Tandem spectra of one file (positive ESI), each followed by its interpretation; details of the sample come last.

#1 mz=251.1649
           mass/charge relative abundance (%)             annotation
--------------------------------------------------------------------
              169.1226                    100 C10H17O2+ loss of C5H6O
              251.1645                     81            precursor
               93.0700                     78 C7H9+ loss of C8H14O3
              133.1013                     69 C10H13+ loss of C5H10O3
               85.0650                     48 C5H9O+ loss of C10H14O2
              123.0806                     45
              151.1120                     44 C10H15O+ loss of C5H8O2
              233.1538                     43 C15H21O2+ loss of H2O
              111.0806                     42 C7H11O+ loss of C8H12O2
               99.0442                     35 C5H7O2+ loss of C10H16O
              175.1119                     31 C12H15O+ loss of C3H8O2
              107.0857                     29 C8H11+ loss of C7H12O3
              109.0650                     29 C7H9O+ loss of C8H14O2
               81.0701                     26 C6H9+ loss of C9H14O3
              105.0701                     26 C8H9+ loss of C7H14O3
              135.0806                     25 C9H11O+ loss of C6H12O2
               95.0856                     25 C7H11+ loss of C8H12O3
              147.1171                     23 C11H15+ loss of C4H8O3
Best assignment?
The ion is C15H23O3+. (p = 1.00). RT 2.7 min.

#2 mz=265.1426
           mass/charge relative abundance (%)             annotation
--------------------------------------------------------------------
               99.0442                    100 C5H7O2+ loss of C10H14O2
              207.1020                     91 C12H15O3+ loss of C3H6O
              265.1422                     87            precursor
              161.0965                     39 C11H13O+ loss of C4H8O3
              123.0807                     31
              109.0650                     29 C7H9O+ loss of C8H12O3
              247.1332                     25 C15H19O3+ loss of H2O
              107.0857                     25 C8H11+ loss of C7H10O4
              173.0599                     25
               71.0496                     24 C4H7O+ loss of C11H14O3
              205.1228                     24 C13H17O2+ loss of C2H4O2
              119.0858                     23 C9H11+ loss of C6H10O4
              147.0807                     22 C10H11O+ loss of C5H10O3
              121.1013                     21 C9H13+ loss of C6H8O4
               95.0492                     20 C6H7O+ loss of C9H14O3
              189.0915                     20 C12H13O2+ loss of C3H8O2
              145.1016                     20 C11H13+ loss of C4H8O4
              137.0964                     19 C9H13O+ loss of C6H8O3
Identity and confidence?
The ion is C15H21O4+. (p = 1.00). RT 2.7 min.
Chance of each structure: CC(=O)CCC1=C(C)CC2OC(=O)C(C)C2CC1=O as [M+H]+ (0.06); 4,4-bis(2-oxopropyl)nonane-2,5,8-trione, CC(=O)CCC(=O)C(CC(C)=O)(CC(C)=O)CC(C)=O as [M+H-H2O]+ (0.06); other (0.88)

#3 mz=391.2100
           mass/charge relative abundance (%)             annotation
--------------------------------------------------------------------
              391.2108                    100            precursor
               83.0857                     39               C6H11+
              125.0962                     37              C8H13O+
              175.0970                     31             C8H15O4+
              149.0235                     30              C8H5O3+
              217.1435                     27 C11H21O4+ loss of C11H10O2
               97.1013                     22               C7H13+
              111.0806                     21              C7H11O+
              107.0857                     21               C8H11+
               59.0496                     21               C3H7O+
              231.1220                     19 C11H19O5+ loss of C11H12O
               95.0856                     17               C7H11+
              213.1122                     17 C11H17O4+ loss of C11H14O2
               99.0442                     16              C5H7O2+
               81.0702                     15                C6H9+
              109.0649                     15               C7H9O+
              123.0806                     14
               55.0547                     12                C4H7+
What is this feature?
The ion is C22H31O6+. (p = 0.93). RT 2.7 min.

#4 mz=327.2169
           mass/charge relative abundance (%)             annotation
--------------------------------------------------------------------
              149.0600                    100 C9H9O2+ loss of C9H22O3
              207.1017                     74
              123.0806                     58
              125.0963                     53              C8H13O+
              293.1748                     53 C17H25O4+ loss of CH6O
              183.1021                     52 C10H15O3+ loss of C8H16O2
              107.0857                     50               C8H11+
              109.1013                     50               C8H13+
              155.1068                     50 C9H15O2+ loss of C9H16O3
               93.0700                     49                C7H9+
               99.0442                     47              C5H7O2+
               95.0856                     47               C7H11+
              127.1119                     43              C8H15O+
              163.1120                     40 C11H15O+ loss of C7H16O4
              121.1014                     39               C9H13+
              291.1950                     39 C18H27O3+ loss of 2 H2O
               81.0701                     38                C6H9+
              151.1120                     38 C10H15O+ loss of C8H16O4
What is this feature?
Likely formula C18H30O5 ([M+H]+, ion C18H31O5+). (p = 0.96). RT 2.8 min.

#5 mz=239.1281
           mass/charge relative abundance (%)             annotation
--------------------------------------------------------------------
              105.0336                    100 C7H5O+ loss of C6H14O3
              163.0755                     85 C10H11O2+ loss of C3H8O2
              164.0789                     10
              106.0369                      8
               59.0496                      3
Which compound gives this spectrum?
Likely formula C13H18O4 ([M+H]+, ion C13H19O4+). (p = 0.97). RT 2.8 min.

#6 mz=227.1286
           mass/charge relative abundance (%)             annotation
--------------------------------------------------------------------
              227.1281                    100            precursor
              125.0963                     83 C8H13O+ loss of C4H6O3
              109.1014                     56 C8H13+ loss of C4H6O4
               97.1013                     43 C7H13+ loss of C5H6O4
              107.0857                     41 C8H11+ loss of C4H8O4
              123.0806                     37
              189.1126                     30 C9H17O4+ loss of C3H2
               85.0650                     29 C5H9O+ loss of C7H10O3
              151.1120                     29 C10H15O+ loss of C2H4O3
              209.1540                     26
               99.0442                     21 C5H7O2+ loss of C7H12O2
              127.1120                     21 C8H15O+ loss of C4H4O3
               71.0495                     19 C4H7O+ loss of C8H12O3
               93.0700                     19 C7H9+ loss of C5H10O4
               99.0806                     18 C6H11O+ loss of C6H8O3
               81.0701                     18 C6H9+ loss of C6H10O4
              191.1434                     17
               67.0547                     16 C5H7+ loss of C7H12O4
Which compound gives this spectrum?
The ion is C12H19O4+. (p = 0.99). RT 2.9 min.

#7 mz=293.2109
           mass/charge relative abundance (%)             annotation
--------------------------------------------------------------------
               99.0442                    100 C5H7O2+ loss of C13H22O
              183.1020                    100 C10H15O3+ loss of C8H14
              275.2010                     74 C18H27O2+ loss of H2O
              293.2110                     70            precursor
              147.1171                     70 C11H15+ loss of C7H14O3
              107.0857                     65 C8H11+ loss of C10H18O3
               95.0857                     64 C7H11+ loss of C11H18O3
              123.0806                     64
              165.0913                     59 C10H13O2+ loss of C8H16O
               93.0701                     56                C7H9+
              119.0857                     54 C9H11+ loss of C9H18O3
              149.0964                     53 C10H13O+ loss of C8H16O2
               71.0495                     52               C4H7O+
               81.0701                     52                C6H9+
              109.1014                     48 C8H13+ loss of C10H16O3
              133.1014                     46 C10H13+ loss of C8H16O3
              125.0599                     46 C7H9O2+ loss of C11H20O
              137.0963                     43 C9H13O+ loss of C9H16O2
Best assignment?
The ion is C18H29O3+. (p = 1.00). RT 3.0 min.

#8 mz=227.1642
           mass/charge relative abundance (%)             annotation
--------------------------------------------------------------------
               71.0495                    100 C4H7O+ loss of C9H16O2
              167.1433                     71 C11H19O+ loss of C2H4O2
              109.1014                     63 C8H13+ loss of C5H10O3
              125.0963                     47 C8H13O+ loss of C5H10O2
              149.1328                     37 C11H17+ loss of C2H6O3
              107.0857                     35 C8H11+ loss of C5H12O3
               95.0857                     32 C7H11+ loss of C6H12O3
               99.0806                     30 C6H11O+ loss of C7H12O2
               97.1013                     29 C7H13+ loss of C6H10O3
              123.0806                     24
              189.1125                     22
               93.0700                     19 C7H9+ loss of C6H14O3
              121.1014                     19 C9H13+ loss of C4H10O3
               99.0442                     18 C5H7O2+ loss of C8H16O
              151.1120                     18 C10H15O+ loss of C3H8O2
              209.1539                     17 C13H21O2+ loss of H2O
               81.0701                     17 C6H9+ loss of C7H14O3
              127.1119                     15 C8H15O+ loss of C5H8O2
What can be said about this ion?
Likely formula C13H22O3 ([M+H]+, ion C13H23O3+). (p = 0.79). RT 3.0 min.

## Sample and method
Sample origin: Homo sapiens
Acquired on: Q Exactive
Study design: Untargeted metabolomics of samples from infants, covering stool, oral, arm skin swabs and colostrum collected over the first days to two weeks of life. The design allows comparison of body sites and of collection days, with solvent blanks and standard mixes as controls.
Sample metadata: method: C18 reverse phase, positive ESI, Q Exactive; time: day 0; extract: ethanol-water (9:1); material: arm skin swab
